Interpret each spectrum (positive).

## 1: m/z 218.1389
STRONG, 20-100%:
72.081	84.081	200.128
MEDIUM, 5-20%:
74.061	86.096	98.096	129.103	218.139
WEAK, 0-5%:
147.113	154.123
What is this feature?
Ion formula C10H20NO4+; adduct and structure open. (p = 0.99). RT 0.4 min.
Peaks:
  218.139 = precursor
  200.128 = C10H18NO3+ loss of H2O
  154.123 = C9H16NO+ loss of CH2O2 + H2O
  98.096 = C6H12N+
  86.096 = C5H12N+
  84.081 = C5H10N+
  74.061 = C3H8NO+
  72.081 = C4H10N+

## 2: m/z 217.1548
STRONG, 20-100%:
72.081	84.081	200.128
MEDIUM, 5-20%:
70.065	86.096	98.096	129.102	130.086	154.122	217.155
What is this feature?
C10H21N2O3+; most likely C10H20N2O3 as [M+H]+. No structure assigned. (p = 0.97). RT 0.4 min.
Peaks:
  217.155 = precursor
  200.128 = C10H18NO3+ loss of NH3
  154.122 = C9H16NO+ loss of CH5NO2
  130.086 = C6H12NO2+ loss of C4H9NO
  129.102 = C6H13N2O+ loss of C4H8O2
  98.096 = C6H12N+
  86.096 = C5H12N+
  84.081 = C5H10N+
  72.081 = C4H10N+
  70.065 = C4H8N+

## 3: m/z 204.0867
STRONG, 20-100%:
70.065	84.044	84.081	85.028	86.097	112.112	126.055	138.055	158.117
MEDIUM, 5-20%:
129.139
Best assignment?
Ion formula C8H14NO5+; adduct and structure open. (p = 0.99). RT 0.4 min.
Peaks:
  138.055 = C7H8NO2+ loss of CH6O3
  126.055 = C6H8NO2+ loss of C2H6O3
  86.097 = C5H12N+
  85.028 = C4H5O2+
  84.081 = C5H10N+
  84.044 = C4H6NO+
  70.065 = C4H8N+

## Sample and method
Organism or sample type: Rattus
Acquired on: Q Exactive
Preparation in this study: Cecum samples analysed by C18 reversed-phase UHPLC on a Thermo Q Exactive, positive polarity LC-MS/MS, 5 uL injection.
Material: cecum
Method: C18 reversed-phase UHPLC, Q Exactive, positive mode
Data set: SEED - Rat Cecum
